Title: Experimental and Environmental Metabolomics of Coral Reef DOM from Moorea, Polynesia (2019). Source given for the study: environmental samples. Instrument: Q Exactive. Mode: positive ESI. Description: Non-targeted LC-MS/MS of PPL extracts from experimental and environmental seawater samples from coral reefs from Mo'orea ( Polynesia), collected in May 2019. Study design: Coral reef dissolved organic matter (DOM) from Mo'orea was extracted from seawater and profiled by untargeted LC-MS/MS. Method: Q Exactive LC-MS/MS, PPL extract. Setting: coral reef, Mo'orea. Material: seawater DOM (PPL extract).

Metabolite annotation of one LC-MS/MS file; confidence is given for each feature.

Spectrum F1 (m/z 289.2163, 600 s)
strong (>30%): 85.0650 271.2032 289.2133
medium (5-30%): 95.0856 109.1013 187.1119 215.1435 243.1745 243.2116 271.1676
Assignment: Composition C19H29O2+; not identified further.
Annotated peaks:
  m/z 289.2133 C19H29O2+ (precursor)
  m/z 243.2116 C18H27+
  m/z 243.1745 C17H23O+
  m/z 215.1435 C15H19O+
  m/z 187.1119 C13H15O+
  m/z 109.1013 C8H13+
  m/z 95.0856 C7H11+
  m/z 85.0650 C5H9O+

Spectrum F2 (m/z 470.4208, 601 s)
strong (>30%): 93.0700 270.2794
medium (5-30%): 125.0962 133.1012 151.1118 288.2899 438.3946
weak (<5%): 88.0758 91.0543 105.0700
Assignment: Tentative composition C28H56NO4+.
Annotated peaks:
  m/z 438.3946 C27H52NO3+
  m/z 288.2899 C17H38NO2+
  m/z 270.2794 C17H36NO+
  m/z 151.1118 C10H15O+
  m/z 133.1012 C10H13+
  m/z 125.0962 C8H13O+
  m/z 93.0700 C7H9+

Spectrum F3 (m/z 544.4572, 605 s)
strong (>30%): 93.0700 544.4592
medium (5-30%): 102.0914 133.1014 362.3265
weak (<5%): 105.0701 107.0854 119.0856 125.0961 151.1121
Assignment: Tentative composition C31H62NO6+.
Annotated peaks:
  m/z 544.4592 C31H62NO6+ (precursor)
  m/z 362.3265 C20H44NO4+
  m/z 151.1121 C10H15O+
  m/z 133.1014 C10H13+
  m/z 125.0961 C8H13O+
  m/z 119.0856 C9H11+
  m/z 107.0854 C8H11+
  m/z 105.0701 C8H9+
  m/z 102.0914 C5H12NO+
  m/z 93.0700 C7H9+

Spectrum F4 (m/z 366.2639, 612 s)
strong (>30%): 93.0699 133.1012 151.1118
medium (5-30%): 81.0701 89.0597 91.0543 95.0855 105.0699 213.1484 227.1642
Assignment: Composition C21H36NO4+; not identified further.
Annotated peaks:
  m/z 227.1642 C13H23O3+
  m/z 213.1484 C12H21O3+
  m/z 151.1118 C10H15O+
  m/z 133.1012 C10H13+
  m/z 105.0699 C8H9+
  m/z 95.0855 C7H11+
  m/z 93.0699 C7H9+
  m/z 91.0543 C7H7+
  m/z 81.0701 C6H9+

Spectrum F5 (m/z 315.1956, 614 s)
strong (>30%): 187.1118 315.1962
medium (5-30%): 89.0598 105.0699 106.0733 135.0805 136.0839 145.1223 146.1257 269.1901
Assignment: Level 3: C20H26O3 | [M+H]+ | 1,4a-dimethyl-9-oxo-7-propan-2-yl-3,4,10,10a-tetrahydro-2H-phenanthrene-1-carboxylic acid or isomer | C12(C)CCCC(C)(C(=O)O)C1CC(=O)c1cc(C(C)C)ccc12. Compound class: Prenol lipids.
Annotated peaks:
  m/z 315.1962 C20H27O3+ (precursor)
  m/z 269.1901 C19H25O+
  m/z 187.1118 C13H15O+

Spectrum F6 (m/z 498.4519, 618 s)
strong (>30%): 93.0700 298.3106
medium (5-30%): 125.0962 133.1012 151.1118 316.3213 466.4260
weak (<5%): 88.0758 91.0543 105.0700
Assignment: Tentative composition C30H60NO4+.
Annotated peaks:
  m/z 466.4260 C29H56NO3+
  m/z 316.3213 C19H42NO2+
  m/z 298.3106 C19H40NO+
  m/z 151.1118 C10H15O+
  m/z 133.1012 C10H13+
  m/z 125.0962 C8H13O+
  m/z 93.0700 C7H9+
  m/z 88.0758 C4H10NO+

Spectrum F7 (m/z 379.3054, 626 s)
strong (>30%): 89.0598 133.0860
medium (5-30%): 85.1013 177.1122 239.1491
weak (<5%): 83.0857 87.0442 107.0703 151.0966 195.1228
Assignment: Composition C20H43O6+; not identified further. Likely class: Organooxygen compounds.
Annotated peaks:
  m/z 239.1491 C10H23O6+
  m/z 177.1122 C8H17O4+
  m/z 151.0966 C6H15O4+
  m/z 133.0860 C6H13O3+
  m/z 89.0598 C4H9O2+
  m/z 85.1013 C6H13+

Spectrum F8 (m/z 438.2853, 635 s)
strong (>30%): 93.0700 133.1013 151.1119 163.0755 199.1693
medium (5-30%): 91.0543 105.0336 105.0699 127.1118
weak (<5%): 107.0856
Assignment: Composition C24H40NO6+; not identified further.
Annotated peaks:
  m/z 199.1693 C12H23O2+
  m/z 163.0755 C10H11O2+
  m/z 151.1119 C10H15O+
  m/z 133.1013 C10H13+
  m/z 127.1118 C8H15O+
  m/z 107.0856 C8H11+
  m/z 105.0699 C8H9+
  m/z 105.0336 C7H5O+
  m/z 93.0700 C7H9+
  m/z 91.0543 C7H7+

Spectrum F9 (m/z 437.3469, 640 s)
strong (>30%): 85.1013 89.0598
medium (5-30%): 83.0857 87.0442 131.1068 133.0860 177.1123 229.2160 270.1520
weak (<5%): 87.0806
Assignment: Composition C23H49O7+; not identified further. Likely class: Organooxygen compounds.
Annotated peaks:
  m/z 229.2160 C14H29O2+
  m/z 177.1123 C8H17O4+
  m/z 133.0860 C6H13O3+
  m/z 131.1068 C7H15O2+
  m/z 89.0598 C4H9O2+
  m/z 87.0442 C4H7O2+
  m/z 85.1013 C6H13+
  m/z 83.0857 C6H11+

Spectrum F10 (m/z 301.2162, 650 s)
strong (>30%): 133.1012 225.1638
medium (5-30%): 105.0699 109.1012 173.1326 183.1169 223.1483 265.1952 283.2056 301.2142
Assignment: Composition C20H29O2+; not identified further.
Annotated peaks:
  m/z 301.2142 C20H29O2+ (precursor)
  m/z 283.2056 C20H27O+
  m/z 265.1952 C20H25+
  m/z 225.1638 C17H21+
  m/z 223.1483 C17H19+
  m/z 183.1169 C14H15+
  m/z 173.1326 C13H17+
  m/z 133.1012 C10H13+
  m/z 109.1012 C8H13+
  m/z 105.0699 C8H9+

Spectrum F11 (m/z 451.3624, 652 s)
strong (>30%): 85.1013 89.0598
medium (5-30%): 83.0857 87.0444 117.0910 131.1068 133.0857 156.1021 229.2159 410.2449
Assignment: Likely formula C24H50O7 ([M+H]+, ion C24H51O7+). Likely class: Organooxygen compounds.
Annotated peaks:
  m/z 229.2159 C14H29O2+
  m/z 131.1068 C7H15O2+
  m/z 117.0910 C6H13O2+
  m/z 87.0444 C4H7O2+
  m/z 85.1013 C6H13+
  m/z 83.0857 C6H11+

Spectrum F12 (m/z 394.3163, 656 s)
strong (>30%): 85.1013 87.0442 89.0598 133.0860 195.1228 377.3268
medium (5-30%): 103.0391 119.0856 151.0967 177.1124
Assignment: Likely formula C20H40O6 ([M+NH4]+, ion C20H44NO6+).
Annotated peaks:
  m/z 195.1228 C8H19O5+
  m/z 177.1124 C8H17O4+
  m/z 151.0967 C6H15O4+
  m/z 133.0860 C6H13O3+
  m/z 119.0856 C9H11+
  m/z 103.0391 C4H7O3+
  m/z 89.0598 C4H9O2+
  m/z 87.0442 C4H7O2+
  m/z 85.1013 C6H13+

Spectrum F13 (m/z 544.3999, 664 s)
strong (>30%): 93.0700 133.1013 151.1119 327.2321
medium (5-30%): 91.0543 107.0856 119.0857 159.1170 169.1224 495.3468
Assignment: Composition C33H54NO5+; not identified further.
Annotated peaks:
  m/z 495.3468 C32H47O4+
  m/z 327.2321 C22H31O2+
  m/z 169.1224 C10H17O2+
  m/z 159.1170 C12H15+
  m/z 151.1119 C10H15O+
  m/z 133.1013 C10H13+
  m/z 119.0857 C9H11+
  m/z 107.0856 C8H11+
  m/z 93.0700 C7H9+
  m/z 91.0543 C7H7+

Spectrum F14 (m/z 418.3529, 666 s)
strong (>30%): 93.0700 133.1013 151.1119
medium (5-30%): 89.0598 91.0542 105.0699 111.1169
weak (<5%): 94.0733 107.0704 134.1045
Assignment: Composition C23H48NO5+; not identified further. This ion alone may not settle the call.
Annotated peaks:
  m/z 151.1119 C10H15O+
  m/z 133.1013 C10H13+
  m/z 111.1169 C8H15+
  m/z 105.0699 C8H9+
  m/z 93.0700 C7H9+
  m/z 91.0542 C7H7+

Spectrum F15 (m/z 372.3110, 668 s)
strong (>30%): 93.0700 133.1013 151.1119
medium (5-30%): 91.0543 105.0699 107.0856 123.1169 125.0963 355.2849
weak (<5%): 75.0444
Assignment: Likely formula C21H38O4 ([M+NH4]+, ion C21H42NO4+).
Annotated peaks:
  m/z 355.2849 C21H39O4+
  m/z 151.1119 C10H15O+
  m/z 133.1013 C10H13+
  m/z 125.0963 C8H13O+
  m/z 123.1169 C9H15+
  m/z 107.0856 C8H11+
  m/z 105.0699 C8H9+
  m/z 93.0700 C7H9+
  m/z 91.0543 C7H7+
  m/z 75.0444 C3H7O2+

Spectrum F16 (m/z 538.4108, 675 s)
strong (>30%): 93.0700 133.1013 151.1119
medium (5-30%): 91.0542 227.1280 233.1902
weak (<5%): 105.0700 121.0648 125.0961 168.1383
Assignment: Tentative composition C31H56NO6+.
Annotated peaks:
  m/z 233.1902 C16H25O+
  m/z 227.1280 C12H19O4+
  m/z 151.1119 C10H15O+
  m/z 133.1013 C10H13+
  m/z 121.0648 C8H9O+
  m/z 105.0700 C8H9+
  m/z 93.0700 C7H9+
  m/z 91.0542 C7H7+

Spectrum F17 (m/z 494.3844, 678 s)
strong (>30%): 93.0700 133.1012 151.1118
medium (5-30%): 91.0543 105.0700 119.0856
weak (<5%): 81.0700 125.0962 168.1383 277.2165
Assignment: Tentative composition C29H52NO5+.
Annotated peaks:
  m/z 277.2165 C18H29O2+
  m/z 151.1118 C10H15O+
  m/z 133.1012 C10H13+
  m/z 119.0856 C9H11+
  m/z 105.0700 C8H9+
  m/z 93.0700 C7H9+
  m/z 91.0543 C7H7+

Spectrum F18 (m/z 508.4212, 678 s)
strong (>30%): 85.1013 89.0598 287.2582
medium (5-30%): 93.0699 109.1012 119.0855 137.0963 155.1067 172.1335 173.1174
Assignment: Composition C27H58NO7+; not identified further.
Annotated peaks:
  m/z 287.2582 C17H35O3+
  m/z 173.1174 C9H17O3+
  m/z 172.1335 C9H18NO2+
  m/z 155.1067 C9H15O2+
  m/z 137.0963 C9H13O+
  m/z 119.0855 C9H11+
  m/z 109.1012 C8H13+
  m/z 93.0699 C7H9+
  m/z 85.1013 C6H13+

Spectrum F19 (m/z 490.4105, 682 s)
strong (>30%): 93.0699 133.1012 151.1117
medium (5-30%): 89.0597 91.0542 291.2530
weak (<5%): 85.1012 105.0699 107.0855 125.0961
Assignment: Composition C27H56NO6+; not identified further. This ion alone may not settle the call.
Annotated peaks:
  m/z 291.2530 C16H35O4+
  m/z 151.1117 C10H15O+
  m/z 133.1012 C10H13+
  m/z 105.0699 C8H9+
  m/z 93.0699 C7H9+
  m/z 91.0542 C7H7+
  m/z 85.1012 C6H13+

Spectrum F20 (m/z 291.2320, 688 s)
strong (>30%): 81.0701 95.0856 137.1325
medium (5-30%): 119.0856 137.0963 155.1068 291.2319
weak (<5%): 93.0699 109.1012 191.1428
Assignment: Composition C19H31O2+; not identified further.
Annotated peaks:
  m/z 291.2319 C19H31O2+ (precursor)
  m/z 155.1068 C9H15O2+
  m/z 137.1325 C10H17+
  m/z 137.0963 C9H13O+
  m/z 119.0856 C9H11+
  m/z 95.0856 C7H11+
  m/z 93.0699 C7H9+
  m/z 81.0701 C6H9+

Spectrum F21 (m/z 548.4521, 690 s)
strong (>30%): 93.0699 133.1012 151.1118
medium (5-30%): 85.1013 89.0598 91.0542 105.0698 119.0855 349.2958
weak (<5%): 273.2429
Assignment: Tentative composition C30H62NO7+. This ion alone may not settle the call.
Annotated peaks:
  m/z 349.2958 C19H41O5+
  m/z 151.1118 C10H15O+
  m/z 133.1012 C10H13+
  m/z 119.0855 C9H11+
  m/z 105.0698 C8H9+
  m/z 93.0699 C7H9+
  m/z 91.0542 C7H7+
  m/z 85.1013 C6H13+

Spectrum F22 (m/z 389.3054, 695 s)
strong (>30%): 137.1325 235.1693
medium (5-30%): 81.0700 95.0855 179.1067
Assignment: Composition C25H41O3+; not identified further.
Annotated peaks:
  m/z 235.1693 C15H23O2+
  m/z 179.1067 C11H15O2+
  m/z 137.1325 C10H17+
  m/z 95.0855 C7H11+
  m/z 81.0700 C6H9+

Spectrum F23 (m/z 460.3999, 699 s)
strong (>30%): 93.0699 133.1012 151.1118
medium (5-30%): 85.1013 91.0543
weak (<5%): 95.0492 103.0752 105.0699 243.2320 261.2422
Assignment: Likely formula C26H50O5 ([M+NH4]+, ion C26H54NO5+).
Annotated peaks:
  m/z 151.1118 C10H15O+
  m/z 133.1012 C10H13+
  m/z 105.0699 C8H9+
  m/z 93.0699 C7H9+
  m/z 91.0543 C7H7+
  m/z 85.1013 C6H13+

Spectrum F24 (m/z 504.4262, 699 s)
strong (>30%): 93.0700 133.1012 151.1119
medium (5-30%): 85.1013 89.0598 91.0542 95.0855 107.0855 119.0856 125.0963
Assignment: Composition C28H58NO6+; not identified further. This ion alone may not settle the call.
Annotated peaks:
  m/z 151.1119 C10H15O+
  m/z 133.1012 C10H13+
  m/z 125.0963 C8H13O+
  m/z 119.0856 C9H11+
  m/z 107.0855 C8H11+
  m/z 95.0855 C7H11+
  m/z 93.0700 C7H9+
  m/z 91.0542 C7H7+
  m/z 85.1013 C6H13+

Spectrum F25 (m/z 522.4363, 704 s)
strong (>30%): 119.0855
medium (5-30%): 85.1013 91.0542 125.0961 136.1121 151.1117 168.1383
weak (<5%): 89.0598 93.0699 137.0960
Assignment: Ion C28H60NO7+; neutral C28H56O7, RDBE 1; structure open.
Annotated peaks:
  m/z 168.1383 C10H18NO+
  m/z 151.1117 C10H15O+
  m/z 137.0960 C9H13O+
  m/z 125.0961 C8H13O+
  m/z 119.0855 C9H11+
  m/z 93.0699 C7H9+
  m/z 91.0542 C7H7+
  m/z 85.1013 C6H13+

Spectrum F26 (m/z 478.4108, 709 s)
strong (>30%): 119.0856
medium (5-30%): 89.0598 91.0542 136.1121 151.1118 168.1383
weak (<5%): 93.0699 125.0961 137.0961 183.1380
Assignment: Composition C26H56NO6+; not identified further. This ion alone may not settle the call.
Annotated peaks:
  m/z 168.1383 C10H18NO+
  m/z 151.1118 C10H15O+
  m/z 136.1121 C9H14N+
  m/z 125.0961 C8H13O+
  m/z 119.0856 C9H11+
  m/z 93.0699 C7H9+
  m/z 91.0542 C7H7+

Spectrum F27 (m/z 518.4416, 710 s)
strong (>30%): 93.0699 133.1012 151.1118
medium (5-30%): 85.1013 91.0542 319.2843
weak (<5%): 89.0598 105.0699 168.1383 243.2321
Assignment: Best formula C29H56O6 as [M+NH4]+; not identified further.
Annotated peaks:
  m/z 319.2843 C18H39O4+
  m/z 151.1118 C10H15O+
  m/z 133.1012 C10H13+
  m/z 105.0699 C8H9+
  m/z 93.0699 C7H9+
  m/z 91.0542 C7H7+
  m/z 85.1013 C6H13+

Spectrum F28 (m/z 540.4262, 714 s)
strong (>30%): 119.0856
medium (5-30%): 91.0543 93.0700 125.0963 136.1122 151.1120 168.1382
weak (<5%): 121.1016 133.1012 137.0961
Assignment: Tentative composition C31H58NO6+.
Annotated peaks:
  m/z 168.1382 C10H18NO+
  m/z 151.1120 C10H15O+
  m/z 137.0961 C9H13O+
  m/z 136.1122 C9H14N+
  m/z 133.1012 C10H13+
  m/z 125.0963 C8H13O+
  m/z 121.1016 C9H13+
  m/z 119.0856 C9H11+
  m/z 93.0700 C7H9+
  m/z 91.0543 C7H7+

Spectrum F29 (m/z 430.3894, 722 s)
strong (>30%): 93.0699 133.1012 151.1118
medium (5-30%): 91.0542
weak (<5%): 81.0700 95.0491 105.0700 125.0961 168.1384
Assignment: The ion is best explained as C25H52NO4+.
Annotated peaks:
  m/z 151.1118 C10H15O+
  m/z 133.1012 C10H13+
  m/z 105.0700 C8H9+
  m/z 93.0699 C7H9+
  m/z 91.0542 C7H7+

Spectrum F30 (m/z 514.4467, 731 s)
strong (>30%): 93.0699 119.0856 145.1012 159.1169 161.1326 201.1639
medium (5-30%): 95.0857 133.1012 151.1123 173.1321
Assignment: Level 4: C30H60NO5+.
Annotated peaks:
  m/z 201.1639 C15H21+
  m/z 173.1321 C13H17+
  m/z 161.1326 C12H17+
  m/z 159.1169 C12H15+
  m/z 151.1123 C10H15O+
  m/z 145.1012 C11H13+
  m/z 133.1012 C10H13+
  m/z 119.0856 C9H11+
  m/z 95.0857 C7H11+
  m/z 93.0699 C7H9+

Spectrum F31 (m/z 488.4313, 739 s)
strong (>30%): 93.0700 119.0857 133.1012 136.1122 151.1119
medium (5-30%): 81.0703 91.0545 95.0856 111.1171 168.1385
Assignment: Precursor ion composition C28H58NO5+; no structure assigned.
Annotated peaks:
  m/z 168.1385 C10H18NO+
  m/z 151.1119 C10H15O+
  m/z 133.1012 C10H13+
  m/z 119.0857 C9H11+
  m/z 111.1171 C8H15+
  m/z 95.0856 C7H11+
  m/z 93.0700 C7H9+
  m/z 91.0545 C7H7+
  m/z 81.0703 C6H9+

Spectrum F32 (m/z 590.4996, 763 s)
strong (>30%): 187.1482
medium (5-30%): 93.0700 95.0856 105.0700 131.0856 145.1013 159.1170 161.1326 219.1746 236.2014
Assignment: C33H68NO7+ fits the precursor and fragments; [M+NH4]+ of C33H64O7. Structure not assigned.
Annotated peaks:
  m/z 236.2014 C15H26NO+
  m/z 219.1746 C15H23O+
  m/z 187.1482 C14H19+
  m/z 161.1326 C12H17+
  m/z 159.1170 C12H15+
  m/z 145.1013 C11H13+
  m/z 131.0856 C10H11+
  m/z 105.0700 C8H9+
  m/z 95.0856 C7H11+
  m/z 93.0700 C7H9+

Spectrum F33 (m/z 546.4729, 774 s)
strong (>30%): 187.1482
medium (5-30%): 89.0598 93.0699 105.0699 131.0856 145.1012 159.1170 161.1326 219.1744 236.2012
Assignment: Level 4: C31H60O6 | [M+NH4]+.
Annotated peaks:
  m/z 236.2012 C15H26NO+
  m/z 219.1744 C15H23O+
  m/z 187.1482 C14H19+
  m/z 161.1326 C12H17+
  m/z 159.1170 C12H15+
  m/z 145.1012 C11H13+
  m/z 131.0856 C10H11+
  m/z 105.0699 C8H9+
  m/z 93.0699 C7H9+
